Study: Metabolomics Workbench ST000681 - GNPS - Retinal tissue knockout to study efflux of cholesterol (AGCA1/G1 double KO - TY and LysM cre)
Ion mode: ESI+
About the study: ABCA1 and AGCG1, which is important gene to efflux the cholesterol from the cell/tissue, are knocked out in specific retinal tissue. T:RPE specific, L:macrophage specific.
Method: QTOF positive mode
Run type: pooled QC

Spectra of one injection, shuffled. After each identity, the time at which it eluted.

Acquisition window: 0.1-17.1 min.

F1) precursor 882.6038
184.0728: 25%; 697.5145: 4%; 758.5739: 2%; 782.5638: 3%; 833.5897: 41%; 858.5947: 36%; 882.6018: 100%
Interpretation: Lipid: PC 44:10 (C52H84NO8P, [M+H]+). It comes off at 6.13 min.
Fragment ions: 184.0728: C5H15NO4P+; 758.5739: C49H76NO5+; 882.6018: precursor

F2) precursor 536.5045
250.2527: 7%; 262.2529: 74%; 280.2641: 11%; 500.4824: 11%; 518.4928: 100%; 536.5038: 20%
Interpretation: Ion C34H66NO3+, likely [M+H]+ of C34H65NO3; structure open. Likely class: Sphingolipids. It comes off at 6.27 min.
Fragment ions: 250.2527: C17H32N+; 262.2529: C18H32N+; 280.2641: C18H34NO+; 500.4824: C34H62NO+; 518.4928: C34H64NO2+; 536.5038: precursor

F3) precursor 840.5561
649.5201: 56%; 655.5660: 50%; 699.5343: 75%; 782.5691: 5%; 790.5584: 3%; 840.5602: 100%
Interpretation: PE 44:10, C49H78NO8P, [M+H]+; phosphatidylethanolamine by its class-specific fragments. It comes off at 6.29 min.
Fragment ions: 649.5201: C43H69O4+; 655.5660: C43H75O4+; 699.5343: C47H71O4+; 840.5602: precursor

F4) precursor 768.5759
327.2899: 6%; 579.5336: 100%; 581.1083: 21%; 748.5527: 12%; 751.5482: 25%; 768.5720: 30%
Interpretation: [M+NH4]+ of PG 34:0, C40H79O10P (rule-based lipid annotation). It comes off at 6.28 min.
Fragment ions: 327.2899: C20H39O3+; 579.5336: C37H71O4+; 751.5482: C40H80O10P+; 768.5720: precursor

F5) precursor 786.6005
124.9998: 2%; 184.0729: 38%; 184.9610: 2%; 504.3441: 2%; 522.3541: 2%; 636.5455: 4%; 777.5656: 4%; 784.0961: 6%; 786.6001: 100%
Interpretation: Level 3: PC 36:2 | C44H84NO8P | [M+H]+. It comes off at 6.66 min.
Fragment ions: 124.9998: C2H6O4P+; 184.0729: C5H15NO4P+; 504.3441: C26H51NO6P+; 522.3541: C26H53NO7P+; 636.5455: C39H75NO3P+; 786.6001: precursor

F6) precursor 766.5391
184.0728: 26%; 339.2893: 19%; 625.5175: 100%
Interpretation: The ion is C43H77NO8P+. It comes off at 6.41 min.
Fragment ions: 184.0728: C5H15NO4P+; 339.2893: C21H39O3+; 625.5175: C41H69O4+

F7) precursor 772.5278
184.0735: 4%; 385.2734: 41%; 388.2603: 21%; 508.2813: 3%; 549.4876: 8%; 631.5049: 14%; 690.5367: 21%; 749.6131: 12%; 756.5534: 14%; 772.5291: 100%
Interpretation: The ion is C45H75NO7P+. Likely class: Glycerophospholipids. It comes off at 6.16 min.
Fragment ions: 184.0735: C5H15NO4P+; 385.2734: C25H37O3+; 508.2813: C27H43NO6P+; 549.4876: C35H65O4+; 772.5291: precursor

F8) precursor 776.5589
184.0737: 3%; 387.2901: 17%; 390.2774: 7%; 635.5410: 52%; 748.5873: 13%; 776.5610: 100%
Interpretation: The ion is C45H79NO7P+. It comes off at 6.72 min.
Fragment ions: 184.0737: C5H15NO4P+; 387.2901: C25H39O3+; 635.5410: C43H71O3+; 776.5610: precursor

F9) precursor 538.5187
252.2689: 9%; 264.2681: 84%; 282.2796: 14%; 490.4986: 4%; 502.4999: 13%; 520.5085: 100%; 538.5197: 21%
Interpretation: Fragments are those of a ceramide. Mass fits Cer 18:1;O2/16:0, C34H67NO3, as [M+H]+. It comes off at 6.73 min.
Fragment ions: 252.2689: C17H34N+; 264.2681: C18H34N+; 282.2796: C18H36NO+; 490.4986: C33H64NO+; 502.4999: C34H64NO+; 520.5085: C34H66NO2+; 538.5197: precursor

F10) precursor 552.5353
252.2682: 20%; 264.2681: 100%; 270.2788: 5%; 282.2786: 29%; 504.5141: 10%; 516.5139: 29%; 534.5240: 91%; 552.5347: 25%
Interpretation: Cer 18:1;O2/17:0, C35H69NO3, [M+H]+; ceramide by its class-specific fragments. It comes off at 7.03 min.
Fragment ions: 252.2682: C17H34N+; 264.2681: C18H34N+; 270.2788: C17H36NO+; 282.2786: C18H36NO+; 504.5141: C34H66NO+; 516.5139: C35H66NO+; 534.5240: C35H68NO2+; 552.5347: precursor

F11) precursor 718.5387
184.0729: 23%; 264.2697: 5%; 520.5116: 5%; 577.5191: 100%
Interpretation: The ion is C39H77NO8P+. It comes off at 6.74 min.
Fragment ions: 184.0729: C5H15NO4P+; 264.2697: C18H34N+; 577.5191: C37H69O4+

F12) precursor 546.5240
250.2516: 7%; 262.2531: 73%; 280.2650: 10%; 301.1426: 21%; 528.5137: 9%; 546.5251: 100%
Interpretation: The ion is C36H68NO2+. Likely class: Fatty Acyls. It comes off at 6.91 min.
Fragment ions: 250.2516: C17H32N+; 262.2531: C18H32N+; 528.5137: C36H66NO+; 546.5251: precursor

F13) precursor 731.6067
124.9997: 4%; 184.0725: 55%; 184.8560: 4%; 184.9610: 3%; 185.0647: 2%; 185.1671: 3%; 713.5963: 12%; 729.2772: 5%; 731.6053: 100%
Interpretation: SM 36:1;O2, C41H83N2O6P, [M+H]+; sphingomyelin by its class-specific fragments. It comes off at 6.36 min.
Fragment ions: 124.9997: C2H6O4P+; 184.0725: C5H15NO4P+; 713.5963: C41H82N2O5P+; 731.6053: precursor

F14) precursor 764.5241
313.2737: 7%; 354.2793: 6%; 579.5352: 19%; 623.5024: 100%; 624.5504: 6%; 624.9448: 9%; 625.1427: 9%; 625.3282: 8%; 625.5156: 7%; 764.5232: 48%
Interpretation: Fragments are those of a phosphatidylethanolamine. Mass fits PE 38:6, C43H74NO8P, as [M+H]+. It comes off at 6.23 min.
Fragment ions: 313.2737: C19H37O3+; 354.2793: C24H36NO+; 579.5352: C37H71O4+; 623.5024: C41H67O4+; 625.5156: C41H69O4+; 764.5232: precursor

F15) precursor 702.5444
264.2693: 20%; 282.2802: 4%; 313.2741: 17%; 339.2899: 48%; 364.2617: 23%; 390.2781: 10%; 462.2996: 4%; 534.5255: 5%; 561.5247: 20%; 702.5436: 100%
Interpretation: Ion C39H77NO7P+, likely [M+H]+ of C39H76NO7P; structure open. Likely class: Glycerophospholipids. It comes off at 7.04 min.
Fragment ions: 264.2693: C18H34N+; 282.2802: C18H36NO+; 313.2741: C19H37O3+; 339.2899: C21H39O3+; 390.2781: C20H41NO4P+; 462.2996: C23H45NO6P+; 534.5255: C35H68NO2+; 561.5247: C37H69O3+; 702.5436: precursor

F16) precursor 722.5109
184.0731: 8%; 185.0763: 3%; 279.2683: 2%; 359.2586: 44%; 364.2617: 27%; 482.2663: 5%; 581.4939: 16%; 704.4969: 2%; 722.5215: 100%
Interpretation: The ion is C41H73NO7P+. Likely class: Glycerophospholipids. It comes off at 6.18 min.
Fragment ions: 184.0731: C5H15NO4P+; 279.2683: C19H35O+; 359.2586: C23H35O3+; 482.2663: C25H41NO6P+; 581.4939: C39H65O3+; 704.4969: C41H71NO6P+

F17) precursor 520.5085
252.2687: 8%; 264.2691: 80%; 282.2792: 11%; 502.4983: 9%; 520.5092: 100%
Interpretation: The ion is C34H66NO2+. It comes off at 6.78 min.
Fragment ions: 252.2687: C17H34N+; 264.2691: C18H34N+; 282.2792: C18H36NO+; 502.4983: C34H64NO+; 520.5092: precursor

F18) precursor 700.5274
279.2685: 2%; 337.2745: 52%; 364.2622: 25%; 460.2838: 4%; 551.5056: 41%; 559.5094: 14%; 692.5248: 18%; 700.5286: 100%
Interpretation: Ion C39H75NO7P+, likely [M+H]+ of C39H74NO7P; structure open. It comes off at 6.65 min.
Fragment ions: 279.2685: C19H35O+; 337.2745: C21H37O3+; 460.2838: C23H43NO6P+; 559.5094: C37H67O3+; 700.5286: precursor

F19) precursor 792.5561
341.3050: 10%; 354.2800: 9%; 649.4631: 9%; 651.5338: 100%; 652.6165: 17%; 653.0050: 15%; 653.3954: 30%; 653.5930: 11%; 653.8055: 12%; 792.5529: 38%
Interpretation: Lipid: PE 40:6 (C45H78NO8P, [M+H]+). Sum composition; the individual chains are not resolved. It comes off at 6.79 min.
Fragment ions: 341.3050: C21H41O3+; 354.2800: C24H36NO+; 651.5338: C43H71O4+; 792.5529: precursor

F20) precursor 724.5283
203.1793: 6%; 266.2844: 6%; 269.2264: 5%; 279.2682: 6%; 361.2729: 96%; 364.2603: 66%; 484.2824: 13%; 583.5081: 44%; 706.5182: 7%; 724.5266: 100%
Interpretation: The ion is C41H75NO7P+. Likely class: Glycerophospholipids. It comes off at 6.56 min.
Fragment ions: 203.1793: C15H23+; 266.2844: C18H36N+; 269.2264: C20H29+; 279.2682: C19H35O+; 361.2729: C23H37O3+; 364.2603: C18H39NO4P+; 484.2824: C25H43NO6P+; 583.5081: C39H67O3+; 706.5182: C41H73NO6P+; 724.5266: precursor
